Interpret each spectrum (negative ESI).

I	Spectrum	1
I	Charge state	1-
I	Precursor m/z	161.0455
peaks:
#1 57.0342;60 (C3H5O-)
#2 59.0135;17 (C2H3O2-)
#3 99.0453;100 (C5H7O2- (CH2O3 lost))
#4 101.0245;33 (C4H5O3- (C2H4O2 lost))
#5 161.0458;40 (C6H9O5- precursor)
ID: Ion formula C6H9O5-; adduct and structure open.

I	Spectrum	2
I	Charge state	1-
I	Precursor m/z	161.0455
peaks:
#1 57.0342;55 (C3H5O-)
#2 59.0135;17 (C2H3O2-)
#3 74.0246;23
#4 99.0452;100 (C5H7O2- (CH2O3 lost))
#5 101.0244;35 (C4H5O3- (C2H4O2 lost))
#6 118.0510;18
#7 161.0460;45 (C6H9O5- precursor)
ID: Ion formula C6H9O5-; adduct and structure open. Likely class: Fatty Acyls.

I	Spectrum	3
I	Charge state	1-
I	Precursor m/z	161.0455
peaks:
#1 57.0343;28 (C3H5O-)
#2 71.0501;27 (C4H7O- (C2H2O4 lost))
#3 72.9930;51 (C2HO3- (C4H8O2 lost))
#4 99.0453;59 (C5H7O2- (CH2O3 lost))
#5 161.0458;100 (C6H9O5- precursor)
ID: Likely formula C6H10O5 ([M-H]-, ion C6H9O5-).
Chance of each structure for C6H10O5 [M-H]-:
  0.38 Meglutol, CC(O)(CC(=O)O)CC(=O)O
  0.05 3-hydroxy-2-methylpentanedioic acid, CC(C(=O)O)C(O)CC(=O)O
  0.03 3,3-dimethylmalic acid, CC(C)(C(=O)O)C(O)C(=O)O
  0.03 2-Hydroxy-2-ethylsuccinic acid, CCC(O)(CC(=O)O)C(=O)O
  0.51 something else

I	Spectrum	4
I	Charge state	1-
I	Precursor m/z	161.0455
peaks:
#1 57.0342;89 (C3H5O-)
#2 59.0135;28 (C2H3O2-)
#3 74.0246;26
#4 99.0453;100 (C5H7O2- (CH2O3 lost))
#5 101.0245;35 (C4H5O3- (C2H4O2 lost))
#6 161.0459;35 (C6H9O5- precursor)
ID: Ion formula C6H9O5-; adduct and structure open.

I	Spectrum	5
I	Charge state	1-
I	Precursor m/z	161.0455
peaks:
#1 57.0342;99 (C3H5O-)
#2 59.0135;32 (C2H3O2-)
#3 74.0246;43
#4 99.0453;100 (C5H7O2- (CH2O3 lost))
#5 101.0245;36 (C4H5O3- (C2H4O2 lost))
#6 118.0511;21
#7 161.0462;28 (C6H9O5- precursor)
ID: Ion formula C6H9O5-; adduct and structure open.

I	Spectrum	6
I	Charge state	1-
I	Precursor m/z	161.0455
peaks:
#1 57.0342;100 (C3H5O-)
#2 59.0135;27 (C2H3O2-)
#3 71.0500;31 (C4H7O- (C2H2O4 lost))
#4 72.9929;88 (C2HO3- (C4H8O2 lost))
#5 99.0452;98 (C5H7O2- (CH2O3 lost))
#6 101.0244;28 (C4H5O3- (C2H4O2 lost))
#7 161.0459;83 (C6H9O5- precursor)
ID: Ion formula C6H9O5-; adduct and structure open.

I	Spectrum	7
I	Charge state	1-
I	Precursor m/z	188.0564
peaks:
#1 57.0342;7 (C3H5O-)
#2 72.0452;9 (C3H6NO-)
#3 84.0454;100 (C4H6NO-)
#4 100.0405;27 (C4H6NO2- (C3H4O3 lost))
#5 126.0561;17 (C6H8NO2- (CH2O3 lost))
#6 144.0668;10 (C6H10NO3- (CO2 lost))
#7 188.0569;8 (C7H10NO5- precursor)
ID: Ion formula C7H10NO5-; adduct and structure open.

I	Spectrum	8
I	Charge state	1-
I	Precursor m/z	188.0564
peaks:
#1 59.0136;40 (C2H3O2-)
#2 84.0454;100 (C4H6NO-)
#3 100.0406;34 (C4H6NO2- (C3H4O3 lost))
#4 102.0561;90 (C4H8NO2- (C3H2O3 lost))
#5 126.0560;35 (C6H8NO2- (CH2O3 lost))
#6 128.0353;80 (C5H6NO3- (C2H4O2 lost))
#7 144.0666;40 (C6H10NO3- (CO2 lost))
#8 188.0565;51 (C7H10NO5- precursor)
ID: Ion formula C7H10NO5-; adduct and structure open. Likely class: Carboxylic acids and derivatives.

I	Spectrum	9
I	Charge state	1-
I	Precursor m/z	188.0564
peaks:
#1 72.0452;37 (C3H6NO-)
#2 84.0454;52 (C4H6NO-)
#3 100.0405;100 (C4H6NO2- (C3H4O3 lost))
#4 126.0561;72 (C6H8NO2- (CH2O3 lost))
#5 144.0668;38 (C6H10NO3- (CO2 lost))
ID: Ion formula C7H10NO5-; adduct and structure open.

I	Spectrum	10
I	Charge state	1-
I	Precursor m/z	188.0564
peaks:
#1 100.0404;100 (C4H6NO2- (C3H4O3 lost))
#2 126.0559;69 (C6H8NO2- (CH2O3 lost))
#3 144.0663;43 (C6H10NO3- (CO2 lost))
ID: Ion formula C7H10NO5-; adduct and structure open.

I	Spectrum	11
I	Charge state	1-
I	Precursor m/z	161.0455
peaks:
#1 57.0342;60 (C3H5O-)
#2 59.0135;17 (C2H3O2-)
#3 99.0452;100 (C5H7O2- (CH2O3 lost))
#4 101.0245;35 (C4H5O3- (C2H4O2 lost))
#5 161.0457;40 (C6H9O5- precursor)
ID: Ion formula C6H9O5-; adduct and structure open.

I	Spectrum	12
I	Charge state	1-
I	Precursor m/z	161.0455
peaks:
#1 57.0342;65 (C3H5O-)
#2 59.0135;17 (C2H3O2-)
#3 74.0246;30
#4 99.0452;100 (C5H7O2- (CH2O3 lost))
#5 101.0245;37 (C4H5O3- (C2H4O2 lost))
#6 118.0511;92
#7 161.0458;56 (C6H9O5- precursor)
ID: Ion formula C6H9O5-; adduct and structure open.

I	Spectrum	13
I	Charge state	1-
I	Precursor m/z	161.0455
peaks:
#1 57.0342;59 (C3H5O-)
#2 59.0135;17 (C2H3O2-)
#3 74.0246;20
#4 99.0452;100 (C5H7O2- (CH2O3 lost))
#5 101.0245;34 (C4H5O3- (C2H4O2 lost))
#6 118.0510;14
#7 161.0459;38 (C6H9O5- precursor)
ID: Ion formula C6H9O5-; adduct and structure open.

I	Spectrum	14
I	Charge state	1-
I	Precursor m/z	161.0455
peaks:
#1 57.0343;37 (C3H5O-)
#2 71.0501;28 (C4H7O- (C2H2O4 lost))
#3 72.9929;57 (C2HO3- (C4H8O2 lost))
#4 99.0452;71 (C5H7O2- (CH2O3 lost))
#5 101.0245;20 (C4H5O3- (C2H4O2 lost))
#6 161.0455;100 (C6H9O5- precursor)
ID: Ion formula C6H9O5-; adduct and structure open.

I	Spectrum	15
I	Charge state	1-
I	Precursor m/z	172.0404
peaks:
#1 74.0245;4
#2 128.0506;100 (C9H6N- (CO2 lost))
#3 172.0406;20 (C10H6NO2- precursor)
ID: Likely formula C10H7NO2 ([M-H]-, ion C10H6NO2-).
Chance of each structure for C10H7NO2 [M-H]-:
  0.17 4-quinolinecarboxylic acid, O=C(O)c1ccnc2ccccc12
  0.06 2-quinolinecarboxylic acid, O=C(O)c1ccc2ccccc2n1
  0.04 Quinoline-3-carboxylic acid, O=C(O)c1cnc2ccccc2c1
  0.73 something else

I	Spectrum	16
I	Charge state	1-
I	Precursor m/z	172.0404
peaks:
#1 66.0347;6
#2 84.0453;6
#3 128.0506;100 (C9H6N- (CO2 lost))
#4 172.0406;25 (C10H6NO2- precursor)
ID: Likely formula C10H7NO2 ([M-H]-, ion C10H6NO2-).
Chance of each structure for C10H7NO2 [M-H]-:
  0.14 4-quinolinecarboxylic acid, O=C(O)c1ccnc2ccccc12
  0.05 2-quinolinecarboxylic acid, O=C(O)c1ccc2ccccc2n1
  0.04 Quinoline-3-carboxylic acid, O=C(O)c1cnc2ccccc2c1
  0.77 something else

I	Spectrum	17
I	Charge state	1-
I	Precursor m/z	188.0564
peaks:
#1 59.0135;43 (C2H3O2-)
#2 84.0454;63 (C4H6NO-)
#3 100.0405;37 (C4H6NO2- (C3H4O3 lost))
#4 102.0561;64 (C4H8NO2- (C3H2O3 lost))
#5 126.0561;35 (C6H8NO2- (CH2O3 lost))
#6 128.0353;100 (C5H6NO3- (C2H4O2 lost))
#7 142.0511;31
#8 144.0667;75 (C6H10NO3- (CO2 lost))
#9 170.0459;38 (C7H8NO4- (H2O lost))
#10 188.0566;91 (C7H10NO5- precursor)
ID: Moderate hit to N-acetyl-dl-glutamic acid, CC(=O)NC(CCC(=O)O)C(=O)O; C7H11NO5 as [M-H]-. The formula is firmer than the structure. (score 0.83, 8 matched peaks).

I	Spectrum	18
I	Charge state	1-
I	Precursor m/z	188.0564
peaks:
#1 72.0453;8 (C3H6NO-)
#2 84.0455;100 (C4H6NO-)
#3 87.0088;10 (C3H3O3-)
#4 100.0406;56 (C4H6NO2- (C3H4O3 lost))
#5 126.0562;38 (C6H8NO2- (CH2O3 lost))
#6 142.0873;10
#7 144.0305;10 (C5H6NO4- (C2H4O lost))
#8 144.0668;27 (C6H10NO3- (CO2 lost))
#9 144.1032;9
#10 188.0570;15 (C7H10NO5- precursor)
ID: Ion formula C7H10NO5-; adduct and structure open.

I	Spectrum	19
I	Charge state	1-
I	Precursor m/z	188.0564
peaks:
#1 84.0453;23 (C4H6NO-)
#2 100.0404;100 (C4H6NO2- (C3H4O3 lost))
#3 126.0561;70 (C6H8NO2- (CH2O3 lost))
#4 144.0667;45 (C6H10NO3- (CO2 lost))
ID: Ion formula C7H10NO5-; adduct and structure open.

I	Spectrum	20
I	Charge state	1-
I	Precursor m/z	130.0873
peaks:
#1 58.0295;7 (C2H4NO- (C4H8O lost))
#2 86.0613;3
#3 88.0405;84 (C3H6NO2- (C3H6 lost))
#4 130.0874;100 (C6H12NO2- precursor)
ID: Likely formula C6H13NO2 ([M-H]-, ion C6H12NO2-).

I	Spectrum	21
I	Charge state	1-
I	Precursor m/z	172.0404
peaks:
#1 74.0245;3
#2 128.0508;100 (C9H6N- (CO2 lost))
#3 172.0406;20 (C10H6NO2- precursor)
ID: Likely formula C10H7NO2 ([M-H]-, ion C10H6NO2-).
Chance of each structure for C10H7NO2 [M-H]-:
  0.17 4-quinolinecarboxylic acid, O=C(O)c1ccnc2ccccc12
  0.06 2-quinolinecarboxylic acid, O=C(O)c1ccc2ccccc2n1
  0.04 Quinoline-3-carboxylic acid, O=C(O)c1cnc2ccccc2c1
  0.73 something else

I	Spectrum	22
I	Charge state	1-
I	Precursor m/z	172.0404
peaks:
#1 66.0347;7
#2 84.0455;8
#3 128.0507;100 (C9H6N- (CO2 lost))
#4 172.0406;28 (C10H6NO2- precursor)
ID: Likely formula C10H7NO2 ([M-H]-, ion C10H6NO2-).
Chance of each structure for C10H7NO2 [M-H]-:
  0.14 4-quinolinecarboxylic acid, O=C(O)c1ccnc2ccccc12
  0.05 2-quinolinecarboxylic acid, O=C(O)c1ccc2ccccc2n1
  0.04 Quinoline-3-carboxylic acid, O=C(O)c1cnc2ccccc2c1
  0.77 something else

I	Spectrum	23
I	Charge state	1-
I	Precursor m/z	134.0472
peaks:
#1 72.0170;14
#2 92.0253;8 (C4H2N3- (CH2N2 lost))
#3 107.0364;31 (C4H3N4- (HCN lost))
#4 116.0071;22
#5 134.0472;100 (C5H4N5- precursor)
ID: Best structure, with high confidence: Adenine, Nc1nc[nH]c2ncnc1-2 (C5H5N5, [M-H]-).
Chance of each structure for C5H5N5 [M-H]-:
  0.94 Adenine, Nc1nc[nH]c2ncnc1-2
  0.06 something else

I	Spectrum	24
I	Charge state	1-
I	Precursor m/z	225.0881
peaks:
#1 82.0297;13 (C4H4NO-)
#2 165.0667;10 (C8H9N2O2- (C2H4O2 lost))
#3 181.0981;59 (C9H13N2O2- (CO2 lost))
#4 225.0880;100 (C10H13N2O4- precursor)
ID: Ion formula C10H13N2O4-; adduct and structure open.

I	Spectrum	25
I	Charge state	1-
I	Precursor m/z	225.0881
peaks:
#1 82.0297;12 (C4H4NO-)
#2 165.0670;12 (C8H9N2O2- (C2H4O2 lost))
#3 181.0985;56 (C9H13N2O2- (CO2 lost))
#4 225.0883;100 (C10H13N2O4- precursor)
ID: Ion formula C10H13N2O4-; adduct and structure open.

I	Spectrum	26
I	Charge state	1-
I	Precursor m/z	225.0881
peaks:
#1 82.0297;12 (C4H4NO-)
#2 165.0670;13 (C8H9N2O2- (C2H4O2 lost))
#3 181.0985;59 (C9H13N2O2- (CO2 lost))
#4 225.0885;100 (C10H13N2O4- precursor)
ID: Ion formula C10H13N2O4-; adduct and structure open.

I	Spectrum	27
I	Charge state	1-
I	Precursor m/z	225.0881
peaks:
#1 82.0297;12 (C4H4NO-)
#2 165.0670;11 (C8H9N2O2- (C2H4O2 lost))
#3 181.0984;60 (C9H13N2O2- (CO2 lost))
#4 225.0883;100 (C10H13N2O4- precursor)
ID: Ion formula C10H13N2O4-; adduct and structure open.

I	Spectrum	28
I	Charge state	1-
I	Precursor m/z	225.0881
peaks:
#1 82.0298;49 (C4H4NO-)
#2 112.0405;11 (C5H6NO2-)
#3 113.0723;8 (C5H9N2O-)
#4 165.0671;23 (C8H9N2O2- (C2H4O2 lost))
#5 167.0464;12 (C7H7N2O3- (C3H6O lost))
#6 181.0985;65 (C9H13N2O2- (CO2 lost))
#7 225.0882;100 (C10H13N2O4- precursor)
ID: Ion formula C10H13N2O4-; adduct and structure open.

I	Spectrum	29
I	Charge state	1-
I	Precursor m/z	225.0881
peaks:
#1 82.0298;94 (C4H4NO-)
#2 165.0672;12 (C8H9N2O2- (C2H4O2 lost))
#3 181.0984;84 (C9H13N2O2- (CO2 lost))
#4 225.0882;100 (C10H13N2O4- precursor)
ID: Ion formula C10H13N2O4-; adduct and structure open.

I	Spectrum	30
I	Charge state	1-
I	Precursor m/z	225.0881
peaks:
#1 82.0297;45 (C4H4NO-)
#2 165.0672;24 (C8H9N2O2- (C2H4O2 lost))
#3 181.0984;60 (C9H13N2O2- (CO2 lost))
#4 225.0883;100 (C10H13N2O4- precursor)
ID: Ion formula C10H13N2O4-; adduct and structure open.

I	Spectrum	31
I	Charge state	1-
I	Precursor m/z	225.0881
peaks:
#1 82.0297;38 (C4H4NO-)
#2 165.0666;26 (C8H9N2O2- (C2H4O2 lost))
#3 181.0981;55 (C9H13N2O2- (CO2 lost))
#4 225.0879;100 (C10H13N2O4- precursor)
ID: Ion formula C10H13N2O4-; adduct and structure open.

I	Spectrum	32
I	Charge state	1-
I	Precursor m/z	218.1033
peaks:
#1 71.0136;9 (C3H3O2-)
#2 71.0500;3
#3 88.0403;100 (C3H6NO2-)
#4 146.0824;45 (C6H12NO3- from *NC(=O)C(O)C(C)(C)CO)
#5 218.1036;45 (C9H16NO5- precursor)
ID: Best structure, with high confidence: pantothenic acid, CC(C)(CO)C(O)C(=O)NCCC(=O)O (C9H17NO5, [M-H]-).
Chance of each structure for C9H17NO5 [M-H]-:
  0.97 pantothenic acid, CC(C)(CO)C(O)C(=O)NCCC(=O)O
  0.03 something else

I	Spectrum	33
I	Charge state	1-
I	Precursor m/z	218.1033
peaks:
#1 71.0136;9 (C3H3O2-)
#2 88.0403;100 (C3H6NO2-)
#3 146.0823;48 (C6H12NO3- from *NC(=O)C(O)C(C)(C)CO)
#4 218.1035;42 (C9H16NO5- precursor)
ID: Best structure, with high confidence: pantothenic acid, CC(C)(CO)C(O)C(=O)NCCC(=O)O (C9H17NO5, [M-H]-). Likely class: Organooxygen compounds.
Chance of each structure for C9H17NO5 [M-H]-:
  0.97 pantothenic acid, CC(C)(CO)C(O)C(=O)NCCC(=O)O
  0.03 something else
